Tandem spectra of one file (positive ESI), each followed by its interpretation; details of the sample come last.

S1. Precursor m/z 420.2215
m/z: 81.0702 | I: 1.000 <C6H9+> / m/z: 95.0857 | I: 0.174 <C7H11+> / m/z: 137.1321 | I: 0.151 <C10H17+> / m/z: 85.0287 | I: 0.068 <C4H5O2+> / m/z: 79.0546 | I: 0.056 <C6H7+> / m/z: 97.0284 | I: 0.049 <C5H5O2+> / m/z: 105.0182 | I: 0.046 <C3H5O4+> / m/z: 127.0387 | I: 0.046 <C6H7O3+> / m/z: 69.0704 | I: 0.044 <C5H9+> / m/z: 87.0079 | I: 0.039
C19H34NO9+; most likely C19H30O9 as [M+NH4]+. No structure assigned. CE 27.5.
Ranked candidates for C19H30O9 [M+NH4]+: C=CC(C)(CCC=C(C)C)OC1OC(COC(=O)CC(=O)O)C(O)C(O)C1O: 44%; CC(C)=CCCC(C)=CCOC1OC(COC(=O)CC(=O)O)C(O)C(O)C1O: 33%; other: 23%

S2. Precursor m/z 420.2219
m/z: 81.0702 | I: 1.000 <C6H9+> / m/z: 95.0857 | I: 0.192 <C7H11+> / m/z: 137.1320 | I: 0.142 <C10H17+> / m/z: 85.0287 | I: 0.063 <C4H5O2+> / m/z: 79.0546 | I: 0.062 <C6H7+> / m/z: 127.0388 | I: 0.047 <C6H7O3+> / m/z: 97.0284 | I: 0.046 <C5H5O2+> / m/z: 69.0704 | I: 0.045 <C5H9+> / m/z: 67.0547 | I: 0.039 / m/z: 87.0080 | I: 0.039
C19H34NO9+; most likely C19H30O9 as [M+NH4]+. No structure assigned. CE 27.5.
Ranked candidates for C19H30O9 [M+NH4]+: C=CC(C)(CCC=C(C)C)OC1OC(COC(=O)CC(=O)O)C(O)C(O)C1O: 44%; CC(C)=CCCC(C)=CCOC1OC(COC(=O)CC(=O)O)C(O)C(O)C1O: 33%; other: 23%

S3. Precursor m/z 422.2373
m/z: 147.1164 | I: 1.000 <C11H15+> / m/z: 243.1582 | I: 0.860 <C13H23O4+> / m/z: 81.0702 | I: 0.774 <C6H9+> / m/z: 165.1269 | I: 0.661 <C11H17O+> / m/z: 193.1218 | I: 0.389 <C12H17O2+> / m/z: 105.0700 | I: 0.367 <C8H9+> / m/z: 85.0287 | I: 0.322 <C4H5O2+> / m/z: 119.0854 | I: 0.312 <C9H11+> / m/z: 225.1478 | I: 0.304 <C13H21O3+> / m/z: 91.0544 | I: 0.286 <C7H7+>
C19H36NO9+; most likely C19H32O9 as [M+NH4]+. No structure assigned. CE 27.5.

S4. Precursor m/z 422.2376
m/z: 99.0441 | I: 1.000 <C5H7O2+> / m/z: 85.0287 | I: 0.921 <C4H5O2+> / m/z: 123.0803 | I: 0.903 <C8H11O+> / m/z: 121.1010 | I: 0.893 <C9H13+> / m/z: 225.1478 | I: 0.883 <C13H21O3+> / m/z: 181.0853 | I: 0.647 <C10H13O3+> / m/z: 107.0856 | I: 0.604 <C8H11+> / m/z: 105.0699 | I: 0.515 <C8H9+> / m/z: 207.1375 | I: 0.488 <C13H19O2+> / m/z: 95.0857 | I: 0.467 <C7H11+>
C19H36NO9+; most likely C19H32O9 as [M+NH4]+. No structure assigned. CE 27.5.

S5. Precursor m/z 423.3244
m/z: 423.3241 | I: 1.000 <precursor> / m/z: 105.0699 | I: 0.491 <C8H9+> / m/z: 119.0853 | I: 0.474 <C9H11+> / m/z: 107.0856 | I: 0.406 <C8H11+> / m/z: 161.1318 | I: 0.369 <C12H17+> / m/z: 199.1477 | I: 0.354 <C15H19+> / m/z: 157.1008 | I: 0.340 <C12H13+> / m/z: 95.0857 | I: 0.338 <C7H11+> / m/z: 145.1006 | I: 0.336 <C11H13+> / m/z: 121.1011 | I: 0.335 <C9H13+>
Ion formula C29H43O2+; adduct and structure open. CE 27.5.

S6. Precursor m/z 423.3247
m/z: 423.3225 | I: 1.000 <precursor> / m/z: 119.0854 | I: 0.875 <C9H11+> / m/z: 107.0856 | I: 0.832 <C8H11+> / m/z: 95.0857 | I: 0.773 <C7H11+> / m/z: 189.1632 | I: 0.665 <C14H21+> / m/z: 133.1008 | I: 0.642 <C10H13+> / m/z: 105.0699 | I: 0.585 <C8H9+> / m/z: 187.1475 | I: 0.531 <C14H19+> / m/z: 145.1008 | I: 0.528 <C11H13+> / m/z: 81.0702 | I: 0.495 <C6H9+>
Precursor ion composition C29H43O2+; no structure assigned. CE 27.5.

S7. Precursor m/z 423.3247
m/z: 81.0702 | I: 1.000 <C6H9+> / m/z: 165.0907 | I: 0.914 <C10H13O2+> / m/z: 95.0856 | I: 0.448 <C7H11+> / m/z: 109.1011 | I: 0.373 <C8H13+> / m/z: 69.0703 | I: 0.282 <C5H9+> / m/z: 107.0858 | I: 0.269 <C8H11+> / m/z: 93.0702 | I: 0.224 <C7H9+> / m/z: 67.0548 | I: 0.215 <C5H7+> / m/z: 121.1011 | I: 0.208 <C9H13+> / m/z: 123.1167 | I: 0.192 <C9H15+>
Ion formula C29H43O2+; adduct and structure open. CE 27.5.
Ranked candidates: Vatiquinone, CC(C)=CCCC(C)=CCCC(C)=CCCC(C)(O)CCC1=C(C)C(=O)C(C)=C(C)C1=O as [M+H-H2O]+: 30%; CC(C)=CCCC(C)=CC=CC(C)=CCCC1(C)CCc2c(C)c(O)c(C)c(C)c2O1 as [M+H]+: 10%; other: 60%

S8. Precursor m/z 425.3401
m/z: 425.3394 | I: 1.000 <precursor> / m/z: 203.1425 | I: 0.394 <C14H19O+> / m/z: 205.1582 | I: 0.328 <C14H21O+> / m/z: 107.0856 | I: 0.150 <C8H11+> / m/z: 119.0855 | I: 0.150 <C9H11+> / m/z: 95.0857 | I: 0.141 <C7H11+> / m/z: 133.0645 | I: 0.139 <C9H9O+> / m/z: 81.0702 | I: 0.112 <C6H9+> / m/z: 121.1011 | I: 0.111 <C9H13+> / m/z: 133.1007 | I: 0.106 <C10H13+>
C29H45O2+; most likely C29H44O2 as [M+H]+. No structure assigned. CE 27.5.

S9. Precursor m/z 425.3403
m/z: 119.0854 | I: 1.000 <C9H11+> / m/z: 107.0856 | I: 0.880 <C8H11+> / m/z: 425.3408 | I: 0.861 <precursor> / m/z: 95.0857 | I: 0.853 <C7H11+> / m/z: 105.0699 | I: 0.616 <C8H9+> / m/z: 93.0701 | I: 0.588 <C7H9+> / m/z: 133.1010 | I: 0.554 <C10H13+> / m/z: 121.1011 | I: 0.548 <C9H13+> / m/z: 189.1629 | I: 0.511 <C14H21+> / m/z: 407.3297 | I: 0.506 <C29H43O+>
Ion formula C29H45O2+; adduct and structure open. Class: Prenol lipids. CE 27.5.

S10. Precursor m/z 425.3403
m/z: 107.0855 | I: 1.000 <C8H11+> / m/z: 425.3396 | I: 0.901 <precursor> / m/z: 95.0856 | I: 0.880 <C7H11+> / m/z: 119.0853 | I: 0.878 <C9H11+> / m/z: 147.1163 | I: 0.825 <C11H15+> / m/z: 93.0700 | I: 0.775 <C7H9+> / m/z: 159.1163 | I: 0.596 <C12H15+> / m/z: 81.0702 | I: 0.567 <C6H9+> / m/z: 145.1007 | I: 0.562 <C11H13+> / m/z: 121.1010 | I: 0.560 <C9H13+>
Ion formula C29H45O2+; adduct and structure open. Class: Prenol lipids. CE 27.5.

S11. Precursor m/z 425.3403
m/z: 119.0854 | I: 1.000 <C9H11+> / m/z: 425.3402 | I: 0.887 <precursor> / m/z: 201.1633 | I: 0.764 <C15H21+> / m/z: 107.0856 | I: 0.751 <C8H11+> / m/z: 145.1009 | I: 0.727 <C11H13+> / m/z: 105.0700 | I: 0.721 <C8H9+> / m/z: 95.0857 | I: 0.685 <C7H11+> / m/z: 147.1163 | I: 0.661 <C11H15+> / m/z: 121.1010 | I: 0.613 <C9H13+> / m/z: 133.1008 | I: 0.583 <C10H13+>
Ion formula C29H45O2+; adduct and structure open. Class: Prenol lipids. CE 27.5.

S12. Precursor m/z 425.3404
m/z: 107.0856 | I: 1.000 <C8H11+> / m/z: 425.3407 | I: 0.788 <precursor> / m/z: 119.0854 | I: 0.783 <C9H11+> / m/z: 93.0701 | I: 0.749 <C7H9+> / m/z: 147.1164 | I: 0.732 <C11H15+> / m/z: 95.0857 | I: 0.631 <C7H11+> / m/z: 105.0699 | I: 0.558 <C8H9+> / m/z: 133.1006 | I: 0.485 <C10H13+> / m/z: 199.1477 | I: 0.467 <C15H19+> / m/z: 159.1165 | I: 0.447 <C12H15+>
Ion formula C29H45O2+; adduct and structure open. CE 27.5.

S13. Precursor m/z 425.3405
m/z: 107.0856 | I: 1.000 <C8H11+> / m/z: 119.0854 | I: 0.889 <C9H11+> / m/z: 425.3402 | I: 0.719 <precursor> / m/z: 147.1165 | I: 0.707 <C11H15+> / m/z: 93.0701 | I: 0.689 <C7H9+> / m/z: 95.0858 | I: 0.620 <C7H11+> / m/z: 105.0699 | I: 0.564 <C8H9+> / m/z: 199.1476 | I: 0.505 <C15H19+> / m/z: 81.0703 | I: 0.452 <C6H9+> / m/z: 157.1007 | I: 0.437 <C12H13+>
Ion formula C29H45O2+; adduct and structure open. CE 27.5.

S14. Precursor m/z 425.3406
m/z: 425.3402 | I: 1.000 <precursor> / m/z: 95.0857 | I: 0.659 <C7H11+> / m/z: 119.0854 | I: 0.639 <C9H11+> / m/z: 107.0856 | I: 0.619 <C8H11+> / m/z: 81.0703 | I: 0.493 <C6H9+> / m/z: 133.1008 | I: 0.429 <C10H13+> / m/z: 93.0701 | I: 0.403 <C7H9+> / m/z: 135.1166 | I: 0.366 <C10H15+> / m/z: 105.0699 | I: 0.362 <C8H9+> / m/z: 121.1011 | I: 0.352 <C9H13+>
Ion formula C29H45O2+; adduct and structure open. CE 27.5.
Ranked candidates for C29H44O2 [M+H]+: C=C(C)C1CCC2(C=O)CCC3(C)C(CCC4C5(C)CCC(=O)C(C)C5CCC43C)C12: 7%; CC1CCC2(C=O)CCC3(C)C(=CCC4C5(C)CCC(=O)C(C)(C)C5CCC43C)C2C1: 7%; other: 86%

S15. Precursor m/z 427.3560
m/z: 95.0857 | I: 1.000 <C7H11+> / m/z: 107.0856 | I: 0.852 <C8H11+> / m/z: 121.1010 | I: 0.828 <C9H13+> / m/z: 119.0854 | I: 0.748 <C9H11+> / m/z: 105.0699 | I: 0.715 <C8H9+> / m/z: 203.1789 | I: 0.674 <C15H23+> / m/z: 81.0702 | I: 0.600 <C6H9+> / m/z: 109.1012 | I: 0.593 <C8H13+> / m/z: 133.1008 | I: 0.584 <C10H13+> / m/z: 93.0701 | I: 0.539 <C7H9+>
Level 4: C29H47O2+. CE 27.5.

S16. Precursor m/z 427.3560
m/z: 427.3560 | I: 1.000 <precursor> / m/z: 205.1583 | I: 0.424 <C14H21O+> / m/z: 107.0856 | I: 0.394 <C8H11+> / m/z: 189.1632 | I: 0.301 <C14H21+> / m/z: 95.0857 | I: 0.295 <C7H11+> / m/z: 119.0854 | I: 0.270 <C9H11+> / m/z: 135.1165 | I: 0.254 <C10H15+> / m/z: 121.1011 | I: 0.244 <C9H13+> / m/z: 81.0703 | I: 0.239 <C6H9+> / m/z: 93.0701 | I: 0.212 <C7H9+>
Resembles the [M+H-2H2O]+ spectrum of Protopanaxadiol (CC(C)=CCCC(C)(O)C1CCC2(C)C1C(O)CC1C3(C)CCC(O)C(C)(C)C3CCC12C, m/z 425.3778); the precursor differs by +O -CH2. Ion formula C29H47O2+. The formula is firmer than the structure. CE 27.5.

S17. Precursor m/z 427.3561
m/z: 95.0857 | I: 1.000 <C7H11+> / m/z: 107.0856 | I: 0.501 <C8H11+> / m/z: 81.0702 | I: 0.415 <C6H9+> / m/z: 119.0854 | I: 0.362 <C9H11+> / m/z: 121.1011 | I: 0.323 <C9H13+> / m/z: 93.0701 | I: 0.317 <C7H9+> / m/z: 133.1009 | I: 0.310 <C10H13+> / m/z: 109.1012 | I: 0.303 <C8H13+> / m/z: 105.0700 | I: 0.282 <C8H9+> / m/z: 147.1163 | I: 0.237 <C11H15+>
Ion formula C29H47O2+; adduct and structure open. CE 27.5.

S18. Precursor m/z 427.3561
m/z: 133.1008 | I: 1.000 <C10H13+> / m/z: 95.0857 | I: 0.694 <C7H11+> / m/z: 107.0856 | I: 0.647 <C8H11+> / m/z: 119.0853 | I: 0.612 <C9H11+> / m/z: 105.0699 | I: 0.556 <C8H9+> / m/z: 409.3447 | I: 0.543 <C29H45O+> / m/z: 147.1163 | I: 0.510 <C11H15+> / m/z: 121.1010 | I: 0.456 <C9H13+> / m/z: 81.0703 | I: 0.422 <C6H9+> / m/z: 93.0701 | I: 0.404 <C7H9+>
Ion formula C29H47O2+; adduct and structure open. Class: Prenol lipids. CE 27.5.

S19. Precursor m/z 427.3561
m/z: 203.1789 | I: 1.000 <C15H23+> / m/z: 95.0857 | I: 0.789 <C7H11+> / m/z: 107.0856 | I: 0.618 <C8H11+> / m/z: 121.1010 | I: 0.570 <C9H13+> / m/z: 105.0699 | I: 0.441 <C8H9+> / m/z: 133.1008 | I: 0.418 <C10H13+> / m/z: 119.0854 | I: 0.415 <C9H11+> / m/z: 93.0702 | I: 0.393 <C7H9+> / m/z: 81.0703 | I: 0.350 <C6H9+> / m/z: 147.1164 | I: 0.346 <C11H15+>
Ion formula C29H47O2+; adduct and structure open. CE 27.5.

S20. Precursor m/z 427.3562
m/z: 85.0652 | I: 1.000 <C5H9O+> / m/z: 95.0856 | I: 0.683 <C7H11+> / m/z: 107.0856 | I: 0.577 <C8H11+> / m/z: 69.0703 | I: 0.556 <C5H9+> / m/z: 119.0852 | I: 0.528 <C9H11+> / m/z: 93.0700 | I: 0.487 <C7H9+> / m/z: 133.1009 | I: 0.397 <C10H13+> / m/z: 427.3539 | I: 0.391 <precursor> / m/z: 121.1010 | I: 0.389 <C9H13+> / m/z: 55.0549 | I: 0.381 <C4H7+>
Ion formula C29H47O2+; adduct and structure open. CE 27.5.

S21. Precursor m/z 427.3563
m/z: 427.3556 | I: 1.000 <precursor> / m/z: 107.0856 | I: 0.597 <C8H11+> / m/z: 95.0857 | I: 0.526 <C7H11+> / m/z: 105.0699 | I: 0.402 <C8H9+> / m/z: 119.0854 | I: 0.392 <C9H11+> / m/z: 121.1009 | I: 0.390 <C9H13+> / m/z: 81.0701 | I: 0.375 <C6H9+> / m/z: 205.1576 | I: 0.367 <C14H21O+> / m/z: 147.1162 | I: 0.345 <C11H15+> / m/z: 93.0700 | I: 0.327 <C7H9+>
Ion formula C29H47O2+; adduct and structure open. CE 27.5.

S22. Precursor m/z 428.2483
m/z: 85.0287 | I: 1.000 <C4H5O2+> / m/z: 73.0288 | I: 0.509 <C3H5O2+> / m/z: 97.0285 | I: 0.494 <C5H5O2+> / m/z: 69.0340 | I: 0.427 <C4H5O+> / m/z: 57.0341 | I: 0.367 <C3H5O+> / m/z: 145.0491 | I: 0.303 <C6H9O4+> / m/z: 115.0388 | I: 0.268 <C5H7O3+> / m/z: 127.0386 | I: 0.222 <C6H7O3+> / m/z: 163.0594 | I: 0.139 <C6H11O5+> / m/z: 61.0290 | I: 0.135 <C2H5O2+>
C18H38NO10+; most likely C18H34O10 as [M+NH4]+. No structure assigned. Class: Fatty Acyls. CE 27.5.

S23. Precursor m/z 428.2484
m/z: 85.0288 | I: 1.000 <C4H5O2+> / m/z: 73.0289 | I: 0.529 <C3H5O2+> / m/z: 97.0286 | I: 0.457 <C5H5O2+> / m/z: 69.0341 | I: 0.350 <C4H5O+> / m/z: 57.0342 | I: 0.321 <C3H5O+> / m/z: 145.0493 | I: 0.287 <C6H9O4+> / m/z: 127.0387 | I: 0.252 <C6H7O3+> / m/z: 115.0390 | I: 0.232 <C5H7O3+> / m/z: 163.0597 | I: 0.133 <C6H11O5+> / m/z: 61.0291 | I: 0.117 <C2H5O2+>
C18H38NO10+; most likely C18H34O10 as [M+NH4]+. No structure assigned. Class: Fatty Acyls. CE 27.5.
Ranked candidates for C18H34O10 [M+NH4]+: CCCCCCCOC1OC(COC2OCC(O)C(O)C2O)C(O)C(O)C1O (in silico): 20%; other: 80%

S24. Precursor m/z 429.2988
m/z: 383.2930 | I: 1.000 <C26H39O2+> / m/z: 177.1269 | I: 0.852 <C12H17O+> / m/z: 107.0856 | I: 0.514 <C8H11+> / m/z: 105.0701 | I: 0.474 <C8H9+> / m/z: 93.0701 | I: 0.434 <C7H9+> / m/z: 95.0857 | I: 0.401 <C7H11+> / m/z: 119.0854 | I: 0.385 <C9H11+> / m/z: 211.1476 | I: 0.342 <C16H19+> / m/z: 169.1009 | I: 0.329 <C13H13+> / m/z: 81.0701 | I: 0.321 <C6H9+>
Ion formula C27H41O4+; adduct and structure open. CE 27.5.

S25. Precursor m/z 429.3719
m/z: 165.0906 | I: 1.000 <C10H13O2+> / m/z: 429.3713 | I: 0.556 <precursor> / m/z: 57.0706 | I: 0.287 <C4H9+> / m/z: 149.0958 | I: 0.200 <C10H13O+> / m/z: 163.1115 | I: 0.176 <C11H15O+> / m/z: 177.0903 | I: 0.171 <C11H13O2+> / m/z: 137.0957 | I: 0.162 <C9H13O+> / m/z: 71.0862 | I: 0.148 <C5H11+> / m/z: 191.1065 | I: 0.132 <C12H15O2+> / m/z: 107.0856 | I: 0.116 <C8H11+>
Ion formula C29H49O2+; adduct and structure open. Class: Prenol lipids. CE 27.5.
Ranked candidates for C29H48O2 [M+H]+: Cc1c(C)c2c(c(C)c1O)CCC(C)(C=CCC(C)CCCC(C)CCCC(C)C)O2: 26%; other: 74%

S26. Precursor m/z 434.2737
m/z: 219.1736 | I: 1.000 <C15H23O+> / m/z: 133.1008 | I: 0.978 <C10H13+> / m/z: 81.0702 | I: 0.977 <C6H9+> / m/z: 93.0700 | I: 0.971 <C7H9+> / m/z: 105.0699 | I: 0.624 <C8H9+> / m/z: 119.0853 | I: 0.558 <C9H11+> / m/z: 95.0856 | I: 0.420 <C7H11+> / m/z: 123.1165 | I: 0.396 <C9H15+> / m/z: 107.0855 | I: 0.395 <C8H11+> / m/z: 71.0497 | I: 0.345 <C4H7O+>
C21H40NO8+; most likely C21H36O8 as [M+NH4]+. No structure assigned. CE 27.5.

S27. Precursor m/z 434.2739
m/z: 121.1010 | I: 1.000 <C9H13+> / m/z: 81.0703 | I: 0.700 <C6H9+> / m/z: 93.0700 | I: 0.632 <C7H9+> / m/z: 105.0699 | I: 0.593 <C8H9+> / m/z: 107.0856 | I: 0.568 <C8H11+> / m/z: 219.1737 | I: 0.484 <C15H23O+> / m/z: 119.0854 | I: 0.477 <C9H11+> / m/z: 145.1010 | I: 0.405 <C11H13+> / m/z: 143.1063 | I: 0.380 <C8H15O2+> / m/z: 133.1008 | I: 0.346 <C10H13+>
C21H40NO8+; most likely C21H36O8 as [M+NH4]+. No structure assigned. CE 27.5.

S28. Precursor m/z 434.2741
m/z: 133.1009 | I: 1.000 <C10H13+> / m/z: 219.1736 | I: 0.537 <C15H23O+> / m/z: 105.0701 | I: 0.535 <C8H9+> / m/z: 167.1426 | I: 0.451 <C11H19O+> / m/z: 71.0497 | I: 0.414 <C4H7O+> / m/z: 95.0857 | I: 0.405 <C7H11+> / m/z: 81.0703 | I: 0.395 <C6H9+> / m/z: 107.0857 | I: 0.327 <C8H11+> / m/z: 93.0701 | I: 0.306 <C7H9+> / m/z: 143.1066 | I: 0.292 <C8H15O2+>
C21H40NO8+; most likely C21H36O8 as [M+NH4]+. No structure assigned. CE 27.5.

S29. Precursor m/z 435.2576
m/z: 237.1841 | I: 1.000 <C15H25O2+> / m/z: 133.1009 | I: 0.664 <C10H13+> / m/z: 81.0702 | I: 0.514 <C6H9+> / m/z: 151.1114 | I: 0.500 <C10H15O+> / m/z: 71.0497 | I: 0.487 <C4H7O+> / m/z: 93.0702 | I: 0.448 <C7H9+> / m/z: 107.0856 | I: 0.374 <C8H11+> / m/z: 127.1115 | I: 0.365 <C8H15O+> / m/z: 105.0699 | I: 0.340 <C8H9+> / m/z: 121.1011 | I: 0.321 <C9H13+>
C21H39O9+; most likely C21H38O9 as [M+H]+. No structure assigned. CE 27.5.

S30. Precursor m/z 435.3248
m/z: 435.3245 | I: 1.000 <precursor> / m/z: 119.0854 | I: 0.760 <C9H11+> / m/z: 107.0856 | I: 0.538 <C8H11+> / m/z: 95.0858 | I: 0.517 <C7H11+> / m/z: 145.1009 | I: 0.433 <C11H13+> / m/z: 105.0701 | I: 0.408 <C8H9+> / m/z: 109.1012 | I: 0.408 <C8H13+> / m/z: 81.0703 | I: 0.376 <C6H9+> / m/z: 133.1008 | I: 0.344 <C10H13+> / m/z: 93.0702 | I: 0.323 <C7H9+>
Ion formula C30H43O2+; adduct and structure open. Class: Prenol lipids. CE 27.5.

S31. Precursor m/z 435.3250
m/z: 133.1010 | I: 1.000 <C10H13+> / m/z: 119.0854 | I: 0.963 <C9H11+> / m/z: 435.3263 | I: 0.741 <precursor> / m/z: 145.1009 | I: 0.740 <C11H13+> / m/z: 107.0858 | I: 0.578 <C8H11+> / m/z: 95.0855 | I: 0.515 <C7H11+> / m/z: 93.0700 | I: 0.513 <C7H9+> / m/z: 187.1481 | I: 0.464 <C14H19+> / m/z: 121.1009 | I: 0.459 <C9H13+> / m/z: 105.0701 | I: 0.451 <C8H9+>
Ion formula C30H43O2+; adduct and structure open. Class: Prenol lipids. CE 27.5.

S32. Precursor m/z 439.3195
m/z: 107.0856 | I: 1.000 <C8H11+> / m/z: 119.0853 | I: 0.804 <C9H11+> / m/z: 133.1008 | I: 0.629 <C10H13+> / m/z: 145.1008 | I: 0.531 <C11H13+> / m/z: 105.0699 | I: 0.443 <C8H9+> / m/z: 421.3078 | I: 0.399 / m/z: 187.1475 | I: 0.350 <C14H19+> / m/z: 439.3191 | I: 0.324 <precursor> / m/z: 93.0700 | I: 0.280 <C7H9+> / m/z: 131.0851 | I: 0.276 <C10H11+>
Ion formula C29H43O3+; adduct and structure open. CE 27.5.

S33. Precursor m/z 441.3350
m/z: 107.0856 | I: 1.000 <C8H11+> / m/z: 147.1164 | I: 0.692 <C11H15+> / m/z: 119.0854 | I: 0.668 <C9H11+> / m/z: 145.1007 | I: 0.655 <C11H13+> / m/z: 133.1008 | I: 0.613 <C10H13+> / m/z: 93.0701 | I: 0.605 <C7H9+> / m/z: 441.3343 | I: 0.592 <precursor> / m/z: 105.0699 | I: 0.491 <C8H9+> / m/z: 159.1163 | I: 0.484 <C12H15+> / m/z: 109.1012 | I: 0.446 <C8H13+>
Ion formula C29H45O3+; adduct and structure open. CE 27.5.

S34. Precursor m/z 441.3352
m/z: 107.0857 | I: 1.000 <C8H11+> / m/z: 119.0855 | I: 0.851 <C9H11+> / m/z: 147.1164 | I: 0.693 <C11H15+> / m/z: 133.1008 | I: 0.672 <C10H13+> / m/z: 105.0699 | I: 0.641 <C8H9+> / m/z: 441.3337 | I: 0.628 <precursor> / m/z: 145.1007 | I: 0.594 <C11H13+> / m/z: 93.0701 | I: 0.580 <C7H9+> / m/z: 95.0857 | I: 0.547 <C7H11+> / m/z: 121.1011 | I: 0.531 <C9H13+>
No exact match. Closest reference: enoxolone, CC1(C(=O)O)CCC2(C)CCC3(C)C(=CC(=O)C4C5(C)CCC(O)C(C)(C)C5CCC43C)C2C1 ([M+H-H2O]+ 453.3363), shifted by -12.0000 (-C). Ion formula C29H45O3+. Treat the relationship as a lead only. CE 27.5.

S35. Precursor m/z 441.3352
m/z: 145.1008 | I: 1.000 <C11H13+> / m/z: 187.1476 | I: 0.781 <C14H19+> / m/z: 95.0857 | I: 0.738 <C7H11+> / m/z: 119.0854 | I: 0.602 <C9H11+> / m/z: 105.0699 | I: 0.551 <C8H9+> / m/z: 441.3349 | I: 0.501 <precursor> / m/z: 107.0855 | I: 0.495 <C8H11+> / m/z: 201.1632 | I: 0.485 <C15H21+> / m/z: 159.1162 | I: 0.478 <C12H15+> / m/z: 131.0853 | I: 0.408 <C10H11+>
Ion formula C29H45O3+; adduct and structure open. CE 27.5.

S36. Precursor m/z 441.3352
m/z: 107.0856 | I: 1.000 <C8H11+> / m/z: 119.0854 | I: 0.850 <C9H11+> / m/z: 105.0700 | I: 0.793 <C8H9+> / m/z: 95.0857 | I: 0.762 <C7H11+> / m/z: 93.0701 | I: 0.754 <C7H9+> / m/z: 133.1008 | I: 0.747 <C10H13+> / m/z: 147.1164 | I: 0.700 <C11H15+> / m/z: 161.1320 | I: 0.686 <C12H17+> / m/z: 121.1011 | I: 0.630 <C9H13+> / m/z: 81.0703 | I: 0.589 <C6H9+>
Ion formula C29H45O3+; adduct and structure open. CE 27.5.

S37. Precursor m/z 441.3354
m/z: 107.0855 | I: 1.000 <C8H11+> / m/z: 147.1164 | I: 0.895 <C11H15+> / m/z: 93.0700 | I: 0.797 <C7H9+> / m/z: 119.0853 | I: 0.780 <C9H11+> / m/z: 441.3348 | I: 0.653 <precursor> / m/z: 105.0699 | I: 0.541 <C8H9+> / m/z: 159.1164 | I: 0.503 <C12H15+> / m/z: 133.1008 | I: 0.480 <C10H13+> / m/z: 199.1477 | I: 0.465 <C15H19+> / m/z: 145.1008 | I: 0.453 <C11H13+>
Ion formula C29H45O3+; adduct and structure open. CE 27.5.

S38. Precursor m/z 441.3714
m/z: 95.0856 | I: 1.000 <C7H11+> / m/z: 107.0855 | I: 0.796 <C8H11+> / m/z: 119.0853 | I: 0.762 <C9H11+> / m/z: 121.1009 | I: 0.591 <C9H13+> / m/z: 109.1011 | I: 0.581 <C8H13+> / m/z: 133.1008 | I: 0.554 <C10H13+> / m/z: 105.0698 | I: 0.483 <C8H9+> / m/z: 135.1163 | I: 0.470 <C10H15+> / m/z: 93.0700 | I: 0.465 <C7H9+> / m/z: 81.0701 | I: 0.461 <C6H9+>
Ion formula C30H49O2+; adduct and structure open. Class: Prenol lipids. CE 27.5.
Ranked candidates for C30H48O2 [M+H]+: allobetulone, CC1(C)CCC23CCC4(C)C(CCC5C6(C)CCC(=O)C(C)(C)C6CCC54C)C2C1OC3: 8%; Betulinaldehyde, C=C(C)C1CCC2(C=O)CCC3(C)C(CCC4C5(C)CCC(O)C(C)(C)C5CCC43C)C12: 4%; CC1(C)CCC23CCC4(C)C(CCC5C6(C)C(=O)CCC(C)(C)C6CCC54C)C2C1OC3: 4%; C=C(C=O)C1CCC2(C)CCC3(C)C(CCC4C5(C)CCC(O)C(C)(C)C5CCC43C)C12: 3%; other: 81%

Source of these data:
Study organism: Nerium oleander
Mass spectrometer: Q Exactive
Study: Reference metabolome of Nerium oleander, several tissues, redundant spectra removed
